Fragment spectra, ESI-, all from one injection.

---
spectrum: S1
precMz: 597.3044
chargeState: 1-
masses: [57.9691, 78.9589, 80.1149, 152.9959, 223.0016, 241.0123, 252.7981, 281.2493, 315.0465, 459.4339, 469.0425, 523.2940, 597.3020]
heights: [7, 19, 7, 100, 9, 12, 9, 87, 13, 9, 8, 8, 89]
ion: [null, "O3P-", null, "C3H6O5P-", "C6H8O7P-", "C6H10O8P-", null, "C18H33O2-", null, null, null, null, "C27H50O12P- (precursor)"]
lysophosphatidylinositol; LPI 18:1; C27H51O12P; [M-H]-. The chain is known only by its carbons and double bonds. Observed at 328 s. Energy setting: 30.

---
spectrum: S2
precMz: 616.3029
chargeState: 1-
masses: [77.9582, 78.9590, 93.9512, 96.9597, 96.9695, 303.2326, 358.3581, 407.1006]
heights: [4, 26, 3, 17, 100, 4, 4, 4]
Unknown. Observed at 331 s. Energy setting: 30.

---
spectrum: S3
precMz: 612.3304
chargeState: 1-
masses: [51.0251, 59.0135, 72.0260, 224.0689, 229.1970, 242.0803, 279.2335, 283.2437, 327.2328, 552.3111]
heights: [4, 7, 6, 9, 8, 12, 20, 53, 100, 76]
ion: [null, "C2H3O2-", null, "C7H15NO5P-", "C17H25-", "C7H17NO6P-", "C18H31O2-", "C21H31-", "C22H31O2-", "C29H47NO7P- loss of C2H4O2"]
Level 3: LPC 22:6 | C30H50NO7P | [M+HCOO]-. Observed at 336 s. Energy setting: 30.

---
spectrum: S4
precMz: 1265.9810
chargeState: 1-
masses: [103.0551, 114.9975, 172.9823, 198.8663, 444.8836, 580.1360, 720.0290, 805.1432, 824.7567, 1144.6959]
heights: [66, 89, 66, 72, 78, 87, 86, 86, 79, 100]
Unassigned. Observed at 341 s. Energy setting: 30.

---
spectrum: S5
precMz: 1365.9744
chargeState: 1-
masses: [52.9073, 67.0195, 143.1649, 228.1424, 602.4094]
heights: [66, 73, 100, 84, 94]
No annotation. Observed at 306 s. Energy setting: 30.

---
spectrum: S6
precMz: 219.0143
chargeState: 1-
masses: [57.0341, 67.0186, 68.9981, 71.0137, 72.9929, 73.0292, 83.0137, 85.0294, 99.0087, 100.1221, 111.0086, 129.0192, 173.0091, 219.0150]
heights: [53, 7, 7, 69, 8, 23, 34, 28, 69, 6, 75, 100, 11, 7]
ion: ["C3H5O-", "C4H3O-", "C3HO2-", "C3H3O2-", "C2HO3-", "C3H5O2-", "C4H3O2-", "C4H5O2-", "C4H3O3-", null, "C5H3O3-", "C5H5O4- loss of C2H2O4", "C6H5O6- loss of CH2O2", "C7H7O8- (precursor)"]
Ion formula C7H7O8-; adduct and structure open. (p = 0.99). Observed at 335 s. Energy setting: 30.

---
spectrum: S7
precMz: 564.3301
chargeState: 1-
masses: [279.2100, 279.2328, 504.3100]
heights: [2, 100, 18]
ion: [null, "C18H31O2-", "C25H47NO7P- loss of C2H4O2"]
Level 3: LPC 18:2 | C26H50NO7P | [M+HCOO]-. Double-bond position and branching are not determined. Observed at 317 s. Energy setting: 30.

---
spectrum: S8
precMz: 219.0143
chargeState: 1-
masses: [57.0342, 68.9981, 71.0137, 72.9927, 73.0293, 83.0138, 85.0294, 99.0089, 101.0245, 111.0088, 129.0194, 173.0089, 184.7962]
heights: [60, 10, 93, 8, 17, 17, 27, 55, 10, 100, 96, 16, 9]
ion: ["C3H5O-", "C3HO2-", "C3H3O2-", "C2HO3-", "C3H5O2-", "C4H3O2-", "C4H5O2-", "C4H3O3-", "C4H5O3-", "C5H3O3-", "C5H5O4- loss of C2H2O4", "C6H5O6- loss of CH2O2", null]
Ion formula C7H7O8-; adduct and structure open. (p = 0.99). Observed at 324 s. Energy setting: 30.

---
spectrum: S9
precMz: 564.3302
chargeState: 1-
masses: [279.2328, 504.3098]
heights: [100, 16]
ion: ["C18H31O2-", "C25H47NO7P- loss of C2H4O2"]
Fragments are those of a lysophosphatidylcholine. Mass fits LPC 18:2, C26H50NO7P, as [M+HCOO]-. Observed at 327 s. Energy setting: 30.

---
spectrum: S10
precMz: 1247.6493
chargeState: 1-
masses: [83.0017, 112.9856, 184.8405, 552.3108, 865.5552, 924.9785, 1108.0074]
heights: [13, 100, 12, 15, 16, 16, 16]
No confident match or formula. Observed at 301 s. Energy setting: 30.

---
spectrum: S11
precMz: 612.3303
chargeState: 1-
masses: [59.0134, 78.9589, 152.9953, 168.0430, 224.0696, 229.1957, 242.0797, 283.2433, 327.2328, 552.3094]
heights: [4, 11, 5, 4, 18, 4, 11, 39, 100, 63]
ion: [null, "O3P-", "C3H6O5P-", null, "C7H15NO5P-", null, "C7H17NO6P-", "C21H31-", "C22H31O2-", "C29H47NO7P- loss of C2H4O2"]
Fragments are those of a lysophosphatidylcholine. Mass fits LPC 22:6, C30H50NO7P, as [M+HCOO]-. Observed at 326 s. Energy setting: 30.

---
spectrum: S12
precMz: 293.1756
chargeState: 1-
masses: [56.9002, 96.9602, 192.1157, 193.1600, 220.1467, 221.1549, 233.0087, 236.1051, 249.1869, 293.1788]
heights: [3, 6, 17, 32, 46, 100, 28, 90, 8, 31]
ion: [null, null, "C12H16O2-•", "C13H21O-", "C14H20O2-•", "C14H21O2- loss of C3H4O2", null, "C13H16O4-•", "C16H25O2- loss of CO2", "C17H25O4- (precursor)"]
Ion formula C17H25O4-; adduct and structure open. Likely class: Prenol lipids. (p = 1.00). Observed at 301 s. Energy setting: 30.

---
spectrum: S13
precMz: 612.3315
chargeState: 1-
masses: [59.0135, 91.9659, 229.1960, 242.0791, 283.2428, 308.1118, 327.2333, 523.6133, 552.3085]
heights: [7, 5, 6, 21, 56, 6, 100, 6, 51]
ion: ["C2H3O2-", null, "C17H25-", "C7H17NO6P-", "C21H31-", "C8H23NO9P-", "C22H31O2-", null, "C29H47NO7P- loss of C2H4O2"]
Fragments are those of a lysophosphatidylcholine. Mass fits LPC 22:6, C30H50NO7P, as [M+HCOO]-. The chain is known only by its carbons and double bonds. Observed at 294 s. Energy setting: 30.

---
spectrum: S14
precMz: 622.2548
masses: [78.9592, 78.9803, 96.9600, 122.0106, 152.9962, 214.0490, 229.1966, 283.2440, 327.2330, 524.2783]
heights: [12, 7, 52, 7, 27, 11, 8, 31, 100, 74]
Unassigned. Observed at 312 s. Energy setting: 30.

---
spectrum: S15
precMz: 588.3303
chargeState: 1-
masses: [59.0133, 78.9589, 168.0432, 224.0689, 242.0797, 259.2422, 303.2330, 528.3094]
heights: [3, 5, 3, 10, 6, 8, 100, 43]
ion: [null, "O3P-", null, "C7H15NO5P-", "C7H17NO6P-", "C19H31-", "C20H31O2-", "C27H47NO7P- loss of C2H4O2"]
[M+HCOO]- of LPC 20:4, C28H50NO7P (rule-based lipid annotation). Observed at 330 s. Energy setting: 30.

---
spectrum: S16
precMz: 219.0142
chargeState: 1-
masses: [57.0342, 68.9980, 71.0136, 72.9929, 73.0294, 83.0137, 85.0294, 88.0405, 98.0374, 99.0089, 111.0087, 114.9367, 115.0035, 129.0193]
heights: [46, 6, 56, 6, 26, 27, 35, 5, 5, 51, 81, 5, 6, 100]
ion: ["C3H5O-", "C3HO2-", "C3H3O2-", "C2HO3-", "C3H5O2-", "C4H3O2-", "C4H5O2-", null, null, "C4H3O3-", "C5H3O3-", null, "C4H3O4-", "C5H5O4- loss of C2H2O4"]
Ion formula C7H7O8-; adduct and structure open. (p = 0.99). Observed at 313 s. Energy setting: 30.

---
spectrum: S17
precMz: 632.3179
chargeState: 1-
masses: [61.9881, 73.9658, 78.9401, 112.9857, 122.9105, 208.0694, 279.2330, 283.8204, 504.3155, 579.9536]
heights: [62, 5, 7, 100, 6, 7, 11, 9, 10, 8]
ion: [null, null, null, "C2H2NaO4-", null, null, "C18H31O2-", null, null, null]
Ion formula C28H52NNaO11P-; adduct and structure open. Another ion of the same compound would help confirm this. (p = 0.96). Observed at 341 s. Energy setting: 30.

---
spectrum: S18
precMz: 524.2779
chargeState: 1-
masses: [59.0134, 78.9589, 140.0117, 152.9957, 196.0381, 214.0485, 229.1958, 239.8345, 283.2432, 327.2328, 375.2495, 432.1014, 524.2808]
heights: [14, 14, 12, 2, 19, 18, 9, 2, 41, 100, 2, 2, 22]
ion: ["C2H3O2-", "O3P-", "C2H7NO4P-", null, "C5H11NO5P-", "C5H13NO6P-", "C17H25-", null, "C21H31-", "C22H31O2-", null, null, "C27H43NO7P- (precursor)"]
lysophosphatidylethanolamine; LPE 22:6; C27H44NO7P; [M-H]-. Observed at 339 s. Energy setting: 30.

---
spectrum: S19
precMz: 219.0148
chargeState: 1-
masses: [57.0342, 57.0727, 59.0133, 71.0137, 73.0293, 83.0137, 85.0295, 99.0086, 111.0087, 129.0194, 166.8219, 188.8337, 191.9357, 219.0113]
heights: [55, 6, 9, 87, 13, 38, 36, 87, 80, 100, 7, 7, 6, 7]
ion: ["C3H5O-", null, "C2H3O2-", "C3H3O2-", "C3H5O2-", "C4H3O2-", "C4H5O2-", "C4H3O3-", "C5H3O3-", "C5H5O4- loss of C2H2O4", null, null, null, null]
Ion formula C7H7O8-; adduct and structure open. (p = 0.99). Observed at 291 s. Energy setting: 30.

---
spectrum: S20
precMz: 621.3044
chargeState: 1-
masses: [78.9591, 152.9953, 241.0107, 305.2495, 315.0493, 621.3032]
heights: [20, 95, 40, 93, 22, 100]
ion: ["O3P-", "C3H6O5P-", null, "C20H33O2-", "C9H16O10P-", "C29H50O12P- (precursor)"]
lysophosphatidylinositol; LPI 20:3; C29H51O12P; [M-H]-. Observed at 308 s. Energy setting: 30.

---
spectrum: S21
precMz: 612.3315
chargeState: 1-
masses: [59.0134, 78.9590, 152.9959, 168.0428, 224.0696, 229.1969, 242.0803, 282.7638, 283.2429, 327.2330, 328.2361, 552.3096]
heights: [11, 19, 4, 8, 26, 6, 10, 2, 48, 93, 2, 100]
ion: ["C2H3O2-", "O3P-", null, "C4H11NO4P-", "C7H15NO5P-", "C17H25-", "C7H17NO6P-", null, "C21H31-", "C22H31O2-", null, "C29H47NO7P- loss of C2H4O2"]
Level 3: LPC 22:6 | C30H50NO7P | [M+HCOO]-. Observed at 315 s. Energy setting: 30.

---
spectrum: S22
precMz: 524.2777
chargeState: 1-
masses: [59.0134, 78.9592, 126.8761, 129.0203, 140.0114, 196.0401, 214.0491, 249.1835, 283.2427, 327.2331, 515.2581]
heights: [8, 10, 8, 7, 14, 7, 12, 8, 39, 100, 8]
ion: ["C2H3O2-", "O3P-", null, null, "C2H7NO4P-", null, "C5H13NO6P-", null, "C21H31-", "C22H31O2-", null]
Lipid: LPE 22:6 (C27H44NO7P, [M-H]-). Observed at 308 s. Energy setting: 30.

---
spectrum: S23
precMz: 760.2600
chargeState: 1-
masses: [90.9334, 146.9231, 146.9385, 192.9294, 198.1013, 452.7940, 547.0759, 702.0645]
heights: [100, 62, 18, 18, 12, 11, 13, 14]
Unknown. Observed at 299 s. Energy setting: 30.

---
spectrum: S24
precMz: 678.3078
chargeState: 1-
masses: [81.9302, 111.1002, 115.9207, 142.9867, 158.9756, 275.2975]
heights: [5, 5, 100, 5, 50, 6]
No confident match or formula. Observed at 322 s. Energy setting: 30.

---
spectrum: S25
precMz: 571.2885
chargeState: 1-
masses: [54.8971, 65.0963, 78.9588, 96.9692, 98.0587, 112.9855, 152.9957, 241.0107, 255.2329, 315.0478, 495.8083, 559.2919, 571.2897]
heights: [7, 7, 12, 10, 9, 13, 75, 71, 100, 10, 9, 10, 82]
ion: [null, null, "O3P-", "H2O4P-", null, null, "C3H6O5P-", null, "C16H31O2-", "C9H16O10P-", null, null, "C25H48O12P- (precursor)"]
[M-H]- of LPI 16:0, C25H49O12P (rule-based lipid annotation). Observed at 339 s. Energy setting: 30.

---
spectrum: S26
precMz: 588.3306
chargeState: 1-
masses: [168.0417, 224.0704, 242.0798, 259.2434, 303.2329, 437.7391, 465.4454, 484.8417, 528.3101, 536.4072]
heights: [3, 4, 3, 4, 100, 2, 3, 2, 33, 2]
ion: [null, null, null, null, "C20H31O2-", null, null, null, "C27H47NO7P- loss of C2H4O2", null]
lysophosphatidylcholine; LPC 20:4; C28H50NO7P; [M+HCOO]-. Observed at 340 s. Energy setting: 30.

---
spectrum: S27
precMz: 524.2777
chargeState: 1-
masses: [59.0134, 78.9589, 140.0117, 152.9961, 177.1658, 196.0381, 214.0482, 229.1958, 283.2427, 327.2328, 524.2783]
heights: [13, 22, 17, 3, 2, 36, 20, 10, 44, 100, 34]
ion: ["C2H3O2-", "O3P-", "C2H7NO4P-", null, null, "C5H11NO5P-", "C5H13NO6P-", "C17H25-", "C21H31-", "C22H31O2-", "C27H43NO7P- (precursor)"]
LPE 22:6, C27H44NO7P, [M-H]-; lysophosphatidylethanolamine by its class-specific fragments. Observed at 328 s. Energy setting: 30.

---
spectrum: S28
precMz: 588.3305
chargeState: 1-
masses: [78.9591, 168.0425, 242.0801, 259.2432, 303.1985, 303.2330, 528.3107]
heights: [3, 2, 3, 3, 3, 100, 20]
ion: [null, null, null, null, null, "C20H31O2-", "C27H47NO7P- loss of C2H4O2"]
LPC 20:4, C28H50NO7P, [M+HCOO]-; lysophosphatidylcholine by its class-specific fragments. The chain is known only by its carbons and double bonds. Observed at 308 s. Energy setting: 30.

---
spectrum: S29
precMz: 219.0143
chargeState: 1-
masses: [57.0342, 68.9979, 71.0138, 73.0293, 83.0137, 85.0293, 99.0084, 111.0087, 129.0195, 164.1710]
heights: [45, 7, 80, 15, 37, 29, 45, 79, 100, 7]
ion: ["C3H5O-", "C3HO2-", "C3H3O2-", "C3H5O2-", "C4H3O2-", "C4H5O2-", "C4H3O3-", "C5H3O3-", "C5H5O4- loss of C2H2O4", null]
Ion formula C7H7O8-; adduct and structure open. (p = 0.99). Observed at 302 s. Energy setting: 30.

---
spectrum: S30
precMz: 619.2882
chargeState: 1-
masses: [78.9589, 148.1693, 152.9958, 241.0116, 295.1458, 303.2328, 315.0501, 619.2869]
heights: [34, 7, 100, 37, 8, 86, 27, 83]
ion: ["O3P-", null, "C3H6O5P-", "C6H10O8P-", null, "C20H31O2-", "C16H11O7-", "C29H48O12P- (precursor)"]
LPI 20:4, C29H49O12P, [M-H]-; lysophosphatidylinositol by its class-specific fragments. Observed at 302 s. Energy setting: 30.

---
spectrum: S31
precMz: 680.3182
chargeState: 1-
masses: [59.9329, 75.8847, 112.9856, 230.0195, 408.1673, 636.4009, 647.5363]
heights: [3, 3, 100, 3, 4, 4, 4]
ion: [null, null, "C2H2NaO4-", null, null, null, null]
Ion formula C32H52NNaO11P-; adduct and structure open. Another ion of the same compound would help confirm this. (p = 0.97). Observed at 297 s. Energy setting: 30.

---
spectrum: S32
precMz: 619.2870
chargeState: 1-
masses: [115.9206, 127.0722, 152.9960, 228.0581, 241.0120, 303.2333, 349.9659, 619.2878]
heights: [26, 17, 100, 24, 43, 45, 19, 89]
ion: [null, null, "C3H6O5P-", null, "C6H10O8P-", "C20H31O2-", null, "C29H48O12P- (precursor)"]
lysophosphatidylinositol; LPI 20:4; C29H49O12P; [M-H]-. Observed at 315 s. Energy setting: 30.

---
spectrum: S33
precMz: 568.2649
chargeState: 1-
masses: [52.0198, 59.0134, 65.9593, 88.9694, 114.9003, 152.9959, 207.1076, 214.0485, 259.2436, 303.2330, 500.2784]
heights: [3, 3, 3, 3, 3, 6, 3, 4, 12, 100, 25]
Not annotated. Observed at 325 s. Energy setting: 30.

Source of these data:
Mass spectrometer: Thermo Q Exactive Orbitrap
Study design: Heart lipidomics of wild type and CHCHD10 S55L heterozygous knock-in mice fed a control or high fat diet from in utero until 75 days. The study tests how high fat diet alters the heart lipid profile in mutant versus wild type mice.
Run type: pooled QC
Method: negative mode
This injection: treatment: Control Diet; sample source: Heart; chromatography: Reversed phase; Imtakt Cadenza CD-C18 (150 x 2.1mm, 3um)
Dataset: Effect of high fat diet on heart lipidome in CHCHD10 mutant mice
